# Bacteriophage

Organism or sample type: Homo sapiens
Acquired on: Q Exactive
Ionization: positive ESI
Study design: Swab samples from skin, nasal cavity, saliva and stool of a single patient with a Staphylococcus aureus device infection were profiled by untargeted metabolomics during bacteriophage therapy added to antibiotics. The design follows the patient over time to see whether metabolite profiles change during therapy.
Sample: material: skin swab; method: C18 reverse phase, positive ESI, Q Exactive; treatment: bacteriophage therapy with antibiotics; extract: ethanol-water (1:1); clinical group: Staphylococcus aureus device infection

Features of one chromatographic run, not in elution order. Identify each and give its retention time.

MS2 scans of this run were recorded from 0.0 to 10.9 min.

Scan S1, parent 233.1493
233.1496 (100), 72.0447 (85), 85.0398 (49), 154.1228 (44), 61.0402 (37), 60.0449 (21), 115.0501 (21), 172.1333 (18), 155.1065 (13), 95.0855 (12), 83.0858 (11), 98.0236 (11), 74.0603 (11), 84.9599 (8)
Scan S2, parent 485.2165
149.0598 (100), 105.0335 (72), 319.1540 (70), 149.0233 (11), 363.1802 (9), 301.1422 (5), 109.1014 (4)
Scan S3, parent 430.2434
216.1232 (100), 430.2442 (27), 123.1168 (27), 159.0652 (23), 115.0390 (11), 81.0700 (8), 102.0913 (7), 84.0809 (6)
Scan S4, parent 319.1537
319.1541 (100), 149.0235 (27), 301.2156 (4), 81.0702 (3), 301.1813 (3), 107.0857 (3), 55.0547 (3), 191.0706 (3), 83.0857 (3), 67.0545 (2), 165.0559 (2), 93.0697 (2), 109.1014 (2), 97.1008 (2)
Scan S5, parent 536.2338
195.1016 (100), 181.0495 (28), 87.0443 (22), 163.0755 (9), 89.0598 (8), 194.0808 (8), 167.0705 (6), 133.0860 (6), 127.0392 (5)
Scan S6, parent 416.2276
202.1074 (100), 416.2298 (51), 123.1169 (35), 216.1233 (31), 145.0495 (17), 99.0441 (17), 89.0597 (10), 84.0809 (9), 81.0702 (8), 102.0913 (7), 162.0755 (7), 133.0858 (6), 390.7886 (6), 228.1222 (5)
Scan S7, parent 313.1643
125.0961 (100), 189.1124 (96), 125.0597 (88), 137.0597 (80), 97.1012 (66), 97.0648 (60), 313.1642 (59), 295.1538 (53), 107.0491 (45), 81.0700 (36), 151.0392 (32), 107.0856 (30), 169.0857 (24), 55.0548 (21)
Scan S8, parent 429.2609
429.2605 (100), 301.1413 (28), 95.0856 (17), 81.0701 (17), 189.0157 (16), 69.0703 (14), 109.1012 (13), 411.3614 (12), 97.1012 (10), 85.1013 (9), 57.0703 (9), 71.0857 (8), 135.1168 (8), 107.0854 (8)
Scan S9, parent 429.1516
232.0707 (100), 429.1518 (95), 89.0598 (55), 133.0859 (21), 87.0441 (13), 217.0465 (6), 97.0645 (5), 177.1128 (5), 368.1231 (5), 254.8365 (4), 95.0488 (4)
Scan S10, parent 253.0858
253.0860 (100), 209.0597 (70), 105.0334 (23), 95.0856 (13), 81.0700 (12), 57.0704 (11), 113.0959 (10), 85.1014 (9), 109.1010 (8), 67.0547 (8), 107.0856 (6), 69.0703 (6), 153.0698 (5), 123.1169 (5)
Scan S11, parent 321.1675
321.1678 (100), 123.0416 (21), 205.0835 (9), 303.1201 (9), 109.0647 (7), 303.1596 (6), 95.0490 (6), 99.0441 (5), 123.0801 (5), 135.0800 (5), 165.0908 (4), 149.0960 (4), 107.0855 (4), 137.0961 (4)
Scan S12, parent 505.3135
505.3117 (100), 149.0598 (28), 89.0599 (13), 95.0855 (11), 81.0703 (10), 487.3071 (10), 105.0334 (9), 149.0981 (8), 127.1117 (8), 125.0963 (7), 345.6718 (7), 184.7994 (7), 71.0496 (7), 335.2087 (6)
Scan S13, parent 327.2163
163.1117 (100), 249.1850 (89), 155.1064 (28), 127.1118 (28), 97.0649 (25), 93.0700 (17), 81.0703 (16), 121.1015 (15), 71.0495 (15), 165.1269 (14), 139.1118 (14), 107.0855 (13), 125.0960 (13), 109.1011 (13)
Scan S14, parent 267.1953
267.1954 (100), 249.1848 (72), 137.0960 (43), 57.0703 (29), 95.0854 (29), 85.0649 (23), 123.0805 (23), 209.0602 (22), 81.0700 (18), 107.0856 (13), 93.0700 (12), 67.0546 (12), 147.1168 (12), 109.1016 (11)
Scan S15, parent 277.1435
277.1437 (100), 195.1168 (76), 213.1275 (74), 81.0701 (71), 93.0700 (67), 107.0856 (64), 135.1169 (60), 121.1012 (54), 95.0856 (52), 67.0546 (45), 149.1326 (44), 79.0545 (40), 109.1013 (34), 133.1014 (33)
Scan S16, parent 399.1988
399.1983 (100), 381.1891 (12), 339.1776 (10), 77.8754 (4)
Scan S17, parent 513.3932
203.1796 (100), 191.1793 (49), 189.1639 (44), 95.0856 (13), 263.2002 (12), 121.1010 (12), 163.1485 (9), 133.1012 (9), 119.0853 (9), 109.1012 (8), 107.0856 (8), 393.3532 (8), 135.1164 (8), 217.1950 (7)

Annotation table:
S1 (233.1493): Composition C10H21N2O4+; not identified further. Eluted at 108 s.
S2 (485.2165): Composition C27H33O8+; not identified further. Confidence 0.97. Eluted at 304 s.
S3 (430.2434): Composition C21H36NO8+; not identified further. Class: Carboxylic acids and derivatives. Eluted at 171 s.
S4 (319.1537): Composition C18H23O5+; not identified further. Confidence 0.92. Eluted at 304 s.
S5 (536.2338): Ion C23H38NO13+, likely [M+NH4]+ of C23H34O13; structure open. Eluted at 156 s.
S6 (416.2276): Ion C20H34NO8+, likely [M+H]+ of C20H33NO8; structure open. Confidence 0.93. Eluted at 149 s.
S7 (313.1643): Composition C16H25O6+; not identified further. Eluted at 204 s.
S8 (429.2609): Ion C24H38NaO5+, likely [M+Na]+ of C24H38O5; structure open. Confidence 0.94. Eluted at 375 s.
S9 (429.1516): Ion C21H26NaO8+, likely [M+Na]+ of C21H26O8; structure open. Confidence 0.95. Eluted at 181 s.
Structure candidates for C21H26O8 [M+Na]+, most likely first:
COc1cc(C(O)C(CO)Oc2c(OC)cc(C=CCO)cc2OC)ccc1O 0.45
COc1cc(C(O)C(C)Oc2c(OC)cc(C=CCO)cc2OC)cc(O)c1O (in silico) 0.03
none of these 0.52
S10 (253.0858): Composition C16H13O3+; not identified further. Eluted at 322 s.
S11 (321.1675): Ion C16H26NaO5+, likely [M+Na]+ of C16H26O5; structure open. Eluted at 169 s.
Structure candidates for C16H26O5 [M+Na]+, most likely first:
Artemether, COC1OC2OC3(C)CCC4C(C)CCC(C1C)C24OO3 0.14
none of these 0.86
S12 (505.3135): Composition C27H46NaO7+; not identified further. Another ion of the same compound would help confirm this. Eluted at 306 s.
S13 (327.2163): Composition C18H31O5+; not identified further. Confidence 0.93. Eluted at 219 s.
S14 (267.1953): Level 3: related to FA 18:3;O, with -C2H4 (-28.0313 Da). (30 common, 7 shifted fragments) So [M+H]+ of C16H26O3. The formula is firmer than the structure. Eluted at 267 s.
S15 (277.1435): Composition C16H21O4+; not identified further. Confidence 0.95. Eluted at 251 s.
S16 (399.1988): Composition C18H32NaO8+; not identified further. Eluted at 134 s.
S17 (513.3932): Composition C33H53O4+; not identified further. Class: Prenol lipids. Confidence 1.00. Eluted at 420 s.
